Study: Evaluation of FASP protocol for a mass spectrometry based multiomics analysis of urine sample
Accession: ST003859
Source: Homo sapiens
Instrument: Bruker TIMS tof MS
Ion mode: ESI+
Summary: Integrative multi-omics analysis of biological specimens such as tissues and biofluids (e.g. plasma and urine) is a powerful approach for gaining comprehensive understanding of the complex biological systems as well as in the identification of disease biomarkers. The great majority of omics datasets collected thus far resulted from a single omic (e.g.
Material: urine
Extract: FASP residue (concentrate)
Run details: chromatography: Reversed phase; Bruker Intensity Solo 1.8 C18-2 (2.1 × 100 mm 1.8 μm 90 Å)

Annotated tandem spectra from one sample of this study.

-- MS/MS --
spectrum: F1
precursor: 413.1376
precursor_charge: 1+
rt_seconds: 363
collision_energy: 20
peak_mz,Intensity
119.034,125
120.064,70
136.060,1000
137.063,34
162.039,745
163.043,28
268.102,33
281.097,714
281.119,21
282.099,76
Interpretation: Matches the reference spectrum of N6-Threonylcarbamoyladenosine. Formula C15H20N6O8, ion [M+H]+, structure CC(O)C(NC(=O)Nc1ncnc2c1ncn2C1OC(CO)C(O)C1O)C(=O)O.
Fragment ions: 281.097 = C10H13N6O4+ (*n1cnc2c(NC(=O)NC(C(=O)O)C(C)O)ncnc21); 120.064 = C4H10NO3+ (*NC(C(=O)O)C(C)O); 119.034 = C5H3N4+

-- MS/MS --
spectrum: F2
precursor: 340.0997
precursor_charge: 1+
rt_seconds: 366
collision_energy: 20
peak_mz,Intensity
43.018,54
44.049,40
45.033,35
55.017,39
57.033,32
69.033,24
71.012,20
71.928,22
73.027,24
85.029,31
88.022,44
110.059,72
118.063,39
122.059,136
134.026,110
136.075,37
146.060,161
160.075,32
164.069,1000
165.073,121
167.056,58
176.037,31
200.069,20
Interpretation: Ion C15H18NO8+, likely [M+H]+ of C15H17NO8; structure open. Class: Organooxygen compounds. Confidence 0.96.
Fragment ions: 164.069 = C9H10NO2+; 146.060 = C9H8NO+; 122.059 = C7H8NO+; 110.059 = C6H8NO+; 43.018 = C2H3O+
Structure candidates for C15H17NO8 [M+H]+, most likely first: O=C1CCc2cc(OC3OC(C(=O)O)C(O)C(O)C3O)ccc2N1: 18%; C=CC(=O)Nc1ccc(OC2OC(C(=O)O)C(O)C(O)C2O)cc1: 6%; O=C1CCc2ccc(OC3OC(C(=O)O)C(O)C(O)C3O)cc2N1 (in silico): 3%; none of these: 73%

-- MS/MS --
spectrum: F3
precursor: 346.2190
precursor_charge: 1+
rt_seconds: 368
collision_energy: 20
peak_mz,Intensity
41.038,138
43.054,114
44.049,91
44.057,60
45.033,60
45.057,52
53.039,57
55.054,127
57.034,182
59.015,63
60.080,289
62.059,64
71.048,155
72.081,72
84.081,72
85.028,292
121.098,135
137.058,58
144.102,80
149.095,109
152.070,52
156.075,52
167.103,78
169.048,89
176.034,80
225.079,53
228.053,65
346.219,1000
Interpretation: [M+H]+ of CAR 10:1;O2, C17H31NO6 (rule-based lipid annotation). The places of the oxygens and of any double bond are not determined.
Fragment ions: 346.219 = C17H32NO6+ precursor; 169.048 = C8H9O4+; 152.070 = C8H10NO2+; 149.095 = C10H13O+; 144.102 = C7H14NO2+; 85.028 = C4H5O2+; 84.081 = C5H10N+; 72.081 = C4H10N+; 71.048 = C4H7O+; 62.059 = C2H8NO+; 60.080 = C3H10N+; 57.034 = C3H5O+; 55.054 = C4H7+; 53.039 = C4H5+; 45.033 = C2H5O+; 44.049 = C2H6N+; 43.054 = C3H7+; 41.038 = C3H5+

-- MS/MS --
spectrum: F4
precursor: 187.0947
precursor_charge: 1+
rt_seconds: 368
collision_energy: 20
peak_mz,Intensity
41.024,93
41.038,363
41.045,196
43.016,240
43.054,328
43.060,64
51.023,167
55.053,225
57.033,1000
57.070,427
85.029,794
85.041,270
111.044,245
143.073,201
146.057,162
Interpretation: Ion formula C9H15O4+; adduct and structure open. Confidence 0.90.
Fragment ions: 111.044 = C6H7O2+ (loss of C3H8O2); 85.029 = C4H5O2+; 57.070 = C4H9+; 57.033 = C3H5O+; 55.053 = C4H7+; 51.023 = C4H3+; 43.054 = C3H7+; 41.038 = C3H5+

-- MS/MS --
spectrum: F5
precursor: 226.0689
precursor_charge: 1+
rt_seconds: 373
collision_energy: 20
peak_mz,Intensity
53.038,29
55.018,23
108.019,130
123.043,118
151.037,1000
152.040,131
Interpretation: Ion formula C10H12NO5+; adduct and structure open. Class: Carboxylic acids and derivatives. Confidence 0.97.
Fragment ions: 151.037 = C8H7O3+ (loss of C2H5NO2); 123.043 = C7H7O2+; 108.019 = C6H4O2+•

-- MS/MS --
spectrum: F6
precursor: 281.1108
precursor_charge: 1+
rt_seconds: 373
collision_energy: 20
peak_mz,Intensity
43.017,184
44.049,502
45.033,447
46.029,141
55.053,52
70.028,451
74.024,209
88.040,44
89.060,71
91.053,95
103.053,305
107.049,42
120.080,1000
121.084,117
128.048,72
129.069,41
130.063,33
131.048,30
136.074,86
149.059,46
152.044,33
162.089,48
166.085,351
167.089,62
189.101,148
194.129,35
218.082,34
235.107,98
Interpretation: Ion C13H17N2O5+, likely [M+H]+ of C13H16N2O5; structure open. Confidence 0.98.
Fragment ions: 235.107 = C12H15N2O3+ (loss of CH2O2); 189.101 = C11H13N2O+ (loss of C2H4O4); 166.085 = C9H12NO2+; 162.089 = C10H12NO+; 149.059 = C9H9O2+; 136.074 = C8H10NO+; 129.069 = C10H9+; 128.048 = C9H6N+; 120.080 = C8H10N+; 107.049 = C7H7O+; 103.053 = C8H7+; 91.053 = C7H7+; 89.060 = C4H9O2+; 88.040 = C3H6NO2+; 70.028 = C3H4NO+; 46.029 = CH4NO+; 45.033 = C2H5O+; 44.049 = C2H6N+; 43.017 = C2H3O+
Structure candidates for C13H16N2O5 [M+H]+, most likely first: beta-aspartyl-phenylalanine, NC(CC(=O)NC(Cc1ccccc1)C(=O)O)C(=O)O: 45%; none of these: 55%

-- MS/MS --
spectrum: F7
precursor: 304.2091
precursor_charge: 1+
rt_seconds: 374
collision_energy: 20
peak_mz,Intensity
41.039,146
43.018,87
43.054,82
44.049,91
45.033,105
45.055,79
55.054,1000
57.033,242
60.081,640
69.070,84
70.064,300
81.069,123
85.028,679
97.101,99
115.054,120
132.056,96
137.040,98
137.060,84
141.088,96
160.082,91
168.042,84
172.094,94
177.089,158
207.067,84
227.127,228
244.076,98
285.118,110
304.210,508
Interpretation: CAR 8:0;O, C15H29NO5, [M+H]+; acylcarnitine by its class-specific fragments.
Fragment ions: 304.210 = C15H30NO5+ precursor; 227.127 = C12H19O4+ (loss of C3H11NO); 115.054 = C9H7+; 97.101 = C7H13+; 85.028 = C4H5O2+; 81.069 = C6H9+; 70.064 = C4H8N+; 69.070 = C5H9+; 60.081 = C3H10N+; 57.033 = C3H5O+; 55.054 = C4H7+; 45.033 = C2H5O+; 44.049 = C2H6N+; 43.054 = C3H7+; 43.018 = C2H3O+

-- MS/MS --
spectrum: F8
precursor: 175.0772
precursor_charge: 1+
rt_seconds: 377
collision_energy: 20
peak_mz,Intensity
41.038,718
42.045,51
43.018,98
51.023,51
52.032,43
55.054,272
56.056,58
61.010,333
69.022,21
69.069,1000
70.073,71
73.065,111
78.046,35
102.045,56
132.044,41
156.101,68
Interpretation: Best ion formula, uncertain: C8H15O2S+. Another ion of the same compound would help confirm this. Confidence 0.83.
Fragment ions: 73.065 = C4H9O+; 69.069 = C5H9+; 61.010 = C2H5S+; 55.054 = C4H7+; 51.023 = C4H3+; 43.018 = C2H3O+; 41.038 = C3H5+

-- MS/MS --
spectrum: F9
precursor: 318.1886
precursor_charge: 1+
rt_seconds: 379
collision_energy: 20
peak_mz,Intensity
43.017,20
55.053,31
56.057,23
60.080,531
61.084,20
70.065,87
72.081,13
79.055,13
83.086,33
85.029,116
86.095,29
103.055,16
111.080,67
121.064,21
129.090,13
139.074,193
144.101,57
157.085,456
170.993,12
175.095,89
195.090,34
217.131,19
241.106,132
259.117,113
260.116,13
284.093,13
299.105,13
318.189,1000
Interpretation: Ion formula C15H28NO6+; adduct and structure open. Confidence 1.00.
Fragment ions: 318.189 = C15H28NO6+ precursor; 241.106 = C12H17O5+ (loss of C3H11NO); 175.095 = C8H15O4+; 157.085 = C8H13O3+; 144.101 = C7H14NO2+; 139.074 = C8H11O2+; 111.080 = C7H11O+; 86.095 = C5H12N+; 85.029 = C4H5O2+; 83.086 = C6H11+; 70.065 = C4H8N+; 60.080 = C3H10N+

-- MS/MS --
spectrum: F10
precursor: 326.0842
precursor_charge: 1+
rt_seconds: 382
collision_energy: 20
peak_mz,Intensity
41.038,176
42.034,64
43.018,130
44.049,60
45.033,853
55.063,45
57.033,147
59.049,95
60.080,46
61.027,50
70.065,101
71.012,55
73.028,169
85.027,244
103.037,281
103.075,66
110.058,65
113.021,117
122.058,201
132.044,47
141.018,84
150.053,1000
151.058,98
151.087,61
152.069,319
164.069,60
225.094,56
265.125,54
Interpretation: Ion C14H16NO8+, likely [M+H]+ of C14H15NO8; structure open. Class: Organooxygen compounds. Confidence 0.91.
Fragment ions: 164.069 = C9H10NO2+; 152.069 = C8H10NO2+; 150.053 = C8H8NO2+; 141.018 = C6H5O4+; 103.075 = C5H11O2+; 103.037 = C4H7O3+; 85.027 = C4H5O2+; 73.028 = C3H5O2+; 71.012 = C3H3O2+; 70.065 = C4H8N+; 61.027 = C2H5O2+; 60.080 = C3H10N+; 59.049 = C3H7O+; 57.033 = C3H5O+; 45.033 = C2H5O+; 44.049 = C2H6N+; 43.018 = C2H3O+; 42.034 = C2H4N+; 41.038 = C3H5+

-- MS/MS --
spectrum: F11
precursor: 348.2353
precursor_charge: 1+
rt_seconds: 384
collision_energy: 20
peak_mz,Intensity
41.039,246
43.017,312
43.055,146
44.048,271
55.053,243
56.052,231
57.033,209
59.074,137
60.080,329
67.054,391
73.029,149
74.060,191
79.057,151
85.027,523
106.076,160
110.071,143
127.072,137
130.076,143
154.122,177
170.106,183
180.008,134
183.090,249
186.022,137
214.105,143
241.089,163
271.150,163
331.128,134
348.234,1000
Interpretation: Fragments are those of a acylcarnitine. Mass fits CAR 10:0;O2, C17H33NO6, as [M+H]+.
Fragment ions: 348.234 = C17H34NO6+ precursor; 154.122 = C9H16NO+; 130.076 = C10H10+•; 85.027 = C4H5O2+; 74.060 = C3H8NO+; 73.029 = C3H5O2+; 67.054 = C5H7+; 60.080 = C3H10N+; 57.033 = C3H5O+; 55.053 = C4H7+; 44.048 = C2H6N+; 43.055 = C3H7+; 43.017 = C2H3O+; 41.039 = C3H5+

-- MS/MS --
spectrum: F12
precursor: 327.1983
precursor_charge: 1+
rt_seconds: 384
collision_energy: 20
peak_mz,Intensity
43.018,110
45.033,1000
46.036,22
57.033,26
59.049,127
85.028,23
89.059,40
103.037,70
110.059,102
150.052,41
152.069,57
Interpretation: Ion C14H31O8+, likely [M+H]+ of C14H30O8; structure open. Class: Organooxygen compounds. Confidence 0.95.
Fragment ions: 103.037 = C4H7O3+; 59.049 = C3H7O+; 45.033 = C2H5O+; 43.018 = C2H3O+
Structure candidates for C14H30O8 [M+H]+, most likely first: heptaethylene glycol, OCCOCCOCCOCCOCCOCCOCCO: 30%; none of these: 70%
